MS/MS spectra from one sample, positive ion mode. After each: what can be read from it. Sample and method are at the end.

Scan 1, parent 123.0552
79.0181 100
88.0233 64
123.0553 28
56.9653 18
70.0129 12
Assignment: Ion C6H7N2O+, likely [M+H]+ of C6H6N2O; structure open. Confidence 0.97. tR 1.8 min.
Peak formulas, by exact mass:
79.0181 C5H3O+ (loss of CH4N2)
123.0553 C6H7N2O+ precursor
Ranked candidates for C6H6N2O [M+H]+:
Nicotinamide, NC(=O)c1cccnc1 (42%)
none of these (58%)

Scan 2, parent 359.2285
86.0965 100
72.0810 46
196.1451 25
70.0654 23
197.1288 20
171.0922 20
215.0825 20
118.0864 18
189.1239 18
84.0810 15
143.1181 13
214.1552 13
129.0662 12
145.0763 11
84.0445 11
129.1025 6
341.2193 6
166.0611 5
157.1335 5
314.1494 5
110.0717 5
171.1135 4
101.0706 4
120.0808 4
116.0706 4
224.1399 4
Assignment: Ion C16H31N4O5+, likely [M+H]+ of C16H30N4O5; structure open. Confidence 0.96. tR 1.5 min.
Peak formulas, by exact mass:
70.0654 C4H8N+
72.0810 C4H10N+
84.0445 C4H6NO+
84.0810 C5H10N+
86.0965 C5H12N+
101.0706 C4H9N2O+
110.0717 C5H8N3+
116.0706 C5H10NO2+
118.0864 C5H12NO2+
120.0808 C8H10N+
129.0662 C5H9N2O2+
129.1025 C6H13N2O+
143.1181 C7H15N2O+
145.0763 C9H9N2+
157.1335 C8H17N2O+
166.0611 C7H8N3O2+
171.0922 C11H11N2+
171.1135 C8H15N2O2+
189.1239 C8H17N2O3+
196.1451 C10H18N3O+
197.1288 C10H17N2O2+
214.1552 C10H20N3O2+
224.1399 C11H18N3O2+
341.2193 C16H29N4O4+ (loss of H2O)
Ranked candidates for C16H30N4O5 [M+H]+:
Gln-Leu-Val, CC(C)CC(NC(=O)C(N)CCC(N)=O)C(=O)NC(C(=O)O)C(C)C (12%)
Gln-Ile-Val, CCC(C)C(NC(=O)C(N)CCC(N)=O)C(=O)NC(C(=O)O)C(C)C (8%)
none of these (80%)

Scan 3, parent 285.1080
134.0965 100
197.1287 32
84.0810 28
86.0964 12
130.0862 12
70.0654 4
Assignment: Level 4: C12H16N2O6 | [M+H]+. tR 1.7 min.
Peak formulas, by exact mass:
70.0654 C4H8N+
84.0810 C5H10N+
86.0964 C5H12N+
130.0862 C6H12NO2+
134.0965 C9H12N+
197.1287 C10H17N2O2+ (loss of C2O4)

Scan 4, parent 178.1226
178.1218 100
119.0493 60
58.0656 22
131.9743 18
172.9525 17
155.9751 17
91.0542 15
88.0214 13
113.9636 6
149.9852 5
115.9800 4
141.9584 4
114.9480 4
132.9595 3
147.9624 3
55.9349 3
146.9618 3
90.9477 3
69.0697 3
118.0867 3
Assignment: Composition C11H16NO+; not identified further. Confidence 0.99. tR 1.8 min.
Peak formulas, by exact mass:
58.0656 C3H8N+
69.0697 C5H9+
91.0542 C7H7+ (loss of C4H9NO)
119.0493 C8H7O+ (loss of C3H9N)
178.1218 C11H16NO+ precursor
Ranked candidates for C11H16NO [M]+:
(2-formylphenyl)methyl-trimethylazanium, C[N+](C)(C)Cc1ccccc1C=O (30%)
(3-formylphenyl)methyl-trimethylazanium, C[N+](C)(C)Cc1cccc(C=O)c1 (27%)
trimethyl(phenacyl)azanium, C[N+](C)(C)CC(=O)c1ccccc1 (10%)
(4-formylphenyl)methyl-trimethylazanium, C[N+](C)(C)Cc1ccc(C=O)cc1 (8%)
none of these (25%)

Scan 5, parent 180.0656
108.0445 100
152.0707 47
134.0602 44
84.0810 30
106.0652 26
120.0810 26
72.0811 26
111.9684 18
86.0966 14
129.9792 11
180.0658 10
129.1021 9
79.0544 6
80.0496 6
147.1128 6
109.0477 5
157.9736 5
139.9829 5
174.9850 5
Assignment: Composition C9H10NO3+; not identified further. Confidence 0.99. tR 1.2 min.
Peak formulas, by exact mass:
79.0544 C6H7+
80.0496 C5H6N+
106.0652 C7H8N+ (loss of C2H2O3)
108.0445 C6H6NO+ (loss of C3H4O2)
134.0602 C8H8NO+ (loss of CH2O2)
152.0707 C8H10NO2+ (loss of CO)
180.0658 C9H10NO3+ precursor
Ranked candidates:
2-[2-formyl-5-(hydroxymethyl)pyrrol-1-yl]propanoic acid, CC(C(=O)O)n1c(C=O)ccc1CO as [M+H-H2O]+ (in silico) (8%)
CC1C(=O)OCc2ccc(C=O)n21 as [M+H]+ (4%)
none of these (88%)

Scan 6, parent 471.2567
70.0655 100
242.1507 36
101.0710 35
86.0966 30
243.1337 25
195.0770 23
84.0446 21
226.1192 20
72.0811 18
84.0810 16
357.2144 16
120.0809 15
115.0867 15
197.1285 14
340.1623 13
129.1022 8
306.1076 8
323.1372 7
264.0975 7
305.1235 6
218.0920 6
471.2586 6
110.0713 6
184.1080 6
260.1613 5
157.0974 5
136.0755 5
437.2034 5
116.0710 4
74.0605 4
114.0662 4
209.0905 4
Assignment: Ion C20H35N6O7+, likely [M+H]+ of C20H34N6O7; structure open. Confidence 0.96. tR 2.0 min.
Peak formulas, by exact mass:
70.0655 C4H8N+
72.0811 C4H10N+
74.0605 C3H8NO+
84.0446 C4H6NO+
84.0810 C5H10N+
86.0966 C5H12N+
101.0710 C4H9N2O+
110.0713 C5H8N3+
114.0662 C4H8N3O+
115.0867 C5H11N2O+
116.0710 C5H10NO2+
120.0809 C8H10N+
129.1022 C6H13N2O+
136.0755 C8H10NO+
157.0974 C7H13N2O2+
184.1080 C8H14N3O2+
195.0770 C9H11N2O3+
197.1285 C10H17N2O2+
218.0920 C11H12N3O2+
226.1192 C10H16N3O3+
242.1507 C11H20N3O3+
243.1337 C11H19N2O4+
260.1613 C11H22N3O4+
264.0975 C12H14N3O4+
340.1623 C14H22N5O5+
357.2144 C16H29N4O5+
471.2586 C20H35N6O7+ precursor
Ranked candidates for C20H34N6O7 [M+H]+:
CC(C)CC(NC(=O)C(CCC(N)=O)NC(=O)C1CCCN1C(=O)C(N)CC(N)=O)C(=O)O (in silico) (9%)
CCC(C)C(NC(=O)C(CCC(N)=O)NC(=O)C1CCCN1C(=O)C(N)CC(N)=O)C(=O)O (in silico) (4%)
none of these (87%)

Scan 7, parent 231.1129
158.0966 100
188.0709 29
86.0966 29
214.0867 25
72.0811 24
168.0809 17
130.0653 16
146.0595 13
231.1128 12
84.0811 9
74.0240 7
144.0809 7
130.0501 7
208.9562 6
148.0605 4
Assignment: Formula C13H14N2O2, ion [M+H]+. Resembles Tetrahydroharman-3-carboxylic acid (CC1NC(C(=O)O)Cc2c1[nH]c1ccccc21) but not peak for peak; possibly an isomer. Belongs to Alkaloids and derivatives / Harmala alkaloids. tR 1.8 min.
Peak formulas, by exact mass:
74.0240 C2H4NO2+
130.0653 C9H8N+
144.0809 C10H10N+ (loss of C3H5NO2)
146.0595 C9H8NO+ (loss of C4H7NO)
158.0966 C11H12N+ (loss of C2H3NO2)
168.0809 C12H10N+ (loss of CH5NO2)
188.0709 C11H10NO2+ (loss of C2H5N)
214.0867 C13H12NO2+ (loss of NH3)
231.1128 C13H15N2O2+ precursor

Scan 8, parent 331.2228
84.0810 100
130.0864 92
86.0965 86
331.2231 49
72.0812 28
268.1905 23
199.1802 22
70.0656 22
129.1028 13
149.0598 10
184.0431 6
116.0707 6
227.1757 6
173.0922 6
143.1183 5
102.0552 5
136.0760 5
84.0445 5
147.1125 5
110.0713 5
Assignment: Ion C16H31N2O5+, likely [M+H]+ of C16H30N2O5; structure open. Class: Carboxylic acids and derivatives. Confidence 0.91. tR 1.2 min.
Peak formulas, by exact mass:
70.0656 C4H8N+
72.0812 C4H10N+
84.0445 C4H6NO+
84.0810 C5H10N+
86.0965 C5H12N+
102.0552 C4H8NO2+
116.0707 C5H10NO2+
129.1028 C6H13N2O+
130.0864 C6H12NO2+
136.0760 C8H10NO+
143.1183 C7H15N2O+
147.1125 C6H15N2O2+
149.0598 C9H9O2+
173.0922 C7H13N2O3+
199.1802 C11H23N2O+
227.1757 C12H23N2O2+
268.1905 C15H26NO3+ (loss of CH5NO2)
331.2231 C16H31N2O5+ precursor
Ranked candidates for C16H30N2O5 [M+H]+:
NC(CCCCNC(=O)CCCCCCCCC(=O)O)C(=O)O (in silico) (12%)
NCCCCC(NC(=O)CCCCCCCCC(=O)O)C(=O)O (in silico) (7%)
none of these (81%)

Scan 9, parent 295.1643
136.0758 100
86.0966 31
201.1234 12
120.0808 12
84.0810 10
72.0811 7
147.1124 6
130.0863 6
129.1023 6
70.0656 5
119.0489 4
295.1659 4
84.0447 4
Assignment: C15H22N2O4, [M+H]+: H-Tyr-Leu-OH or an isomer (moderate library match). CC(C)CC(NC(=O)C(N)Cc1ccc(O)cc1)C(=O)O. (Organic acids and derivatives > Carboxylic acids and derivatives). tR 1.8 min.
Peak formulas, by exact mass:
70.0656 C4H8N+
72.0811 C4H10N+
84.0447 C4H6NO+
84.0810 C5H10N+
86.0966 C5H12N+
119.0489 C8H7O+
120.0808 C8H10N+
129.1023 C6H13N2O+
130.0863 C6H12NO2+
136.0758 C8H10NO+
295.1659 C15H23N2O4+ precursor

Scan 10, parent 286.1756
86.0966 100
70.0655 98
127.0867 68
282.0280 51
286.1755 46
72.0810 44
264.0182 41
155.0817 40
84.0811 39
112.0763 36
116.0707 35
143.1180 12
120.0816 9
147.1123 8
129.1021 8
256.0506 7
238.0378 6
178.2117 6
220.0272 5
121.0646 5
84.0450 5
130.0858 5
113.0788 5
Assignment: Ion C13H24N3O4+, likely [M+H]+ of C13H23N3O4; structure open. Class: Carboxylic acids and derivatives. Confidence 0.99. tR 1.4 min.
Peak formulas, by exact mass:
70.0655 C4H8N+
72.0810 C4H10N+
84.0450 C4H6NO+
84.0811 C5H10N+
86.0966 C5H12N+
112.0763 C6H10NO+
116.0707 C5H10NO2+
120.0816 C8H10N+
121.0646 C8H9O+
127.0867 C6H11N2O+
129.1021 C6H13N2O+
130.0858 C6H12NO2+
143.1180 C7H15N2O+
147.1123 C6H15N2O2+
155.0817 C7H11N2O2+
286.1755 C13H24N3O4+ precursor

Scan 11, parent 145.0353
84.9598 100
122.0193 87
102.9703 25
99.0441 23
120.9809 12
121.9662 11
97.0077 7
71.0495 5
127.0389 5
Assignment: Not annotated. tR 2.1 min.

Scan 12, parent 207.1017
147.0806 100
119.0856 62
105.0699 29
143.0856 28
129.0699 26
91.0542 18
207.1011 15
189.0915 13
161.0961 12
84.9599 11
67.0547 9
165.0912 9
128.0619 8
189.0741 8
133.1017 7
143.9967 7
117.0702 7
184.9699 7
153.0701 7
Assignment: Composition C12H15O3+; not identified further. Confidence 1.00. tR 1.2 min.
Peak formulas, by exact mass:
67.0547 C5H7+
91.0542 C7H7+
105.0699 C8H9+
117.0702 C9H9+ (loss of C3H6O3)
119.0856 C9H11+ (loss of C3H4O3)
129.0699 C10H9+ (loss of C2H6O3)
133.1017 C10H13+ (loss of C2H2O3)
143.0856 C11H11+ (loss of CH2O2 + H2O)
147.0806 C10H11O+ (loss of C2H4O2)
153.0701 C12H9+ (loss of 3 H2O)
161.0961 C11H13O+ (loss of CH2O2)
165.0912 C10H13O2+ (loss of C2H2O)
189.0915 C12H13O2+ (loss of H2O)
207.1011 C12H15O3+ precursor
Ranked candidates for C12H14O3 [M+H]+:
CC(=O)C=CC=CC=CC1CCC(=O)O1 (in silico) (6%)
1,5,5a,6,7,8a,9,9a-octahydroazuleno[6,7-b]furan-2,8-dione, O=C1CC2CC3C(=O)CCC3CC=C2O1 (6%)
none of these (88%)

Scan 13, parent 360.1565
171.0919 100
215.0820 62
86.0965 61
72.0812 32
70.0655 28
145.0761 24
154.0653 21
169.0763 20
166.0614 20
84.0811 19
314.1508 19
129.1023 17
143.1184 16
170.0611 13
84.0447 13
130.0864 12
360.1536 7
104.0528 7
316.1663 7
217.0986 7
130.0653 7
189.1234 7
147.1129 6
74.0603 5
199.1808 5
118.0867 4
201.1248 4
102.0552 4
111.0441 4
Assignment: Ion C18H22N3O5+, likely [M+H]+ of C18H21N3O5; structure open. Confidence 0.91. tR 1.4 min.
Peak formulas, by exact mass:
70.0655 C4H8N+
72.0812 C4H10N+
74.0603 C3H8NO+
84.0447 C4H6NO+
84.0811 C5H10N+
86.0965 C5H12N+
102.0552 C4H8NO2+
111.0441 C6H7O2+
118.0867 C5H12NO2+
129.1023 C6H13N2O+
130.0653 C9H8N+
130.0864 C6H12NO2+
143.1184 C7H15N2O+
145.0761 C9H9N2+
147.1129 C6H15N2O2+
154.0653 C11H8N+
166.0614 C7H8N3O2+
169.0763 C11H9N2+
170.0611 C11H8NO+
171.0919 C11H11N2+
189.1234 C8H17N2O3+
215.0820 C12H11N2O2+
217.0986 C12H13N2O2+
314.1508 C17H20N3O3+ (loss of CH2O2)
316.1663 C17H22N3O3+ (loss of CO2)
360.1536 C18H22N3O5+ precursor
Ranked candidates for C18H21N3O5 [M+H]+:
CC(C)C(NC(=O)C1Cc2c([nH]c3ccccc23)C(C(=O)O)N1)C(=O)O (in silico) (10%)
none of these (90%)

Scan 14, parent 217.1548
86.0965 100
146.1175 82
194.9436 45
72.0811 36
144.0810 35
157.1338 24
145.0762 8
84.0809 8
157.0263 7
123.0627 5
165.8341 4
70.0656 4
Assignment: Ion C10H21N2O3+, likely [M+H]+ of C10H20N2O3; structure open. Class: Carboxylic acids and derivatives. Confidence 0.95. tR 1.8 min.
Peak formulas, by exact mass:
70.0656 C4H8N+
72.0811 C4H10N+
84.0809 C5H10N+
86.0965 C5H12N+
146.1175 C7H16NO2+ (loss of C3H5NO)
157.1338 C8H17N2O+ (loss of C2H4O2)

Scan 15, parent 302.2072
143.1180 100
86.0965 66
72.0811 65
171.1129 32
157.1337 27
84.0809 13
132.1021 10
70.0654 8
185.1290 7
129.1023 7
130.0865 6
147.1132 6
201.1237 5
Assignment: Ion C14H28N3O4+, likely [M+H]+ of C14H27N3O4; structure open. Confidence 0.99. tR 2.1 min.
Peak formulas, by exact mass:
70.0654 C4H8N+
72.0811 C4H10N+
84.0809 C5H10N+
86.0965 C5H12N+
129.1023 C6H13N2O+
130.0865 C6H12NO2+
132.1021 C6H14NO2+
143.1180 C7H15N2O+
147.1132 C6H15N2O2+
157.1337 C8H17N2O+
171.1129 C8H15N2O2+
185.1290 C9H17N2O2+
201.1237 C9H17N2O3+
Ranked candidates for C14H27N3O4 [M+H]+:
Ala-Val-Ile, CCC(C)C(NC(=O)C(NC(=O)C(C)N)C(C)C)C(=O)O (18%)
Ala-Val-Leu, CC(C)CC(NC(=O)C(NC(=O)C(C)N)C(C)C)C(=O)O (12%)
none of these (70%)

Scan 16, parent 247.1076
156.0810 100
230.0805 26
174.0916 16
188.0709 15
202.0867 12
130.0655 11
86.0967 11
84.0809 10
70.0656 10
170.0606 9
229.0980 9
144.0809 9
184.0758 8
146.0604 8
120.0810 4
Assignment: Ion C13H15N2O3+, likely [M+H]+ of C13H14N2O3; structure open. Confidence 0.94. tR 1.3 min.
Peak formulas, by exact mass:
70.0656 C4H8N+
84.0809 C5H10N+
120.0810 C8H10N+
130.0655 C9H8N+
144.0809 C10H10N+
146.0604 C9H8NO+
156.0810 C11H10N+ (loss of C2H5NO3)
170.0606 C11H8NO+ (loss of C2H7NO2)
174.0916 C11H12NO+ (loss of C2H3NO2)
184.0758 C12H10NO+ (loss of CH5NO2)
188.0709 C11H10NO2+ (loss of C2H5NO)
202.0867 C12H12NO2+ (loss of CH3NO)
229.0980 C13H13N2O2+ (loss of H2O)
230.0805 C13H12NO3+ (loss of NH3)
Ranked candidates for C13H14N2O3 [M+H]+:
O=C(O)C1Cc2c([nH]c3ccccc23)C(CO)N1 (43%)
2-amino-5-(1H-indol-3-yl)-4-oxopentanoic acid, NC(CC(=O)Cc1c[nH]c2ccccc12)C(=O)O (4%)
none of these (53%)

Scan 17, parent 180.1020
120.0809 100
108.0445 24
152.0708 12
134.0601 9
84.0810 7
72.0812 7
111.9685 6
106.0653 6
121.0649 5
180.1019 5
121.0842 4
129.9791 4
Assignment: Ion C10H14NO2+, likely [M+H]+ of C10H13NO2; structure open. Confidence 0.94. tR 1.2 min.
Peak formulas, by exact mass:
72.0812 C4H10N+
84.0810 C5H10N+ (loss of C5H4O2)
106.0653 C7H8N+ (loss of C3H6O2)
108.0445 C6H6NO+ (loss of C4H8O)
120.0809 C8H10N+ (loss of C2H4O2)
121.0649 C8H9O+ (loss of C2H5NO)
134.0601 C8H8NO+ (loss of C2H6O)
152.0708 C8H10NO2+ (loss of C2H4)
180.1019 C10H14NO2+ precursor
Ranked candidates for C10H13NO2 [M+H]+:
N-[4-(2-hydroxyethyl)phenyl]acetamide, CC(=O)Nc1ccc(CCO)cc1 (6%)
Methyl l-phenylalaninate, COC(=O)C(N)Cc1ccccc1 (4%)
none of these (90%)

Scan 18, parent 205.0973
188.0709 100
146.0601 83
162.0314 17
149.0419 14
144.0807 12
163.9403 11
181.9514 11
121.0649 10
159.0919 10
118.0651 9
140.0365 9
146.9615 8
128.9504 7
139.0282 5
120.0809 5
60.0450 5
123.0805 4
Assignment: Tentative: Tryptophan (C11H12N2O2, [M+H]+), c1[nH]c2ccccc2c1CC(N)C(=O)O, or a close isomer. Alternative with the same formula: O=C(O)CNCc1c[nH]c2ccccc12. Class: Organoheterocyclic compounds / Indoles and derivatives. tR 1.4 min.
Peak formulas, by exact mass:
118.0651 C8H8N+ (loss of C3H5NO2)
144.0807 C10H10N+ (loss of CH3NO2)
146.0601 C9H8NO+ (loss of C2H5NO)
159.0919 C10H11N2+ (loss of CH2O2)
188.0709 C11H10NO2+ (loss of NH3)
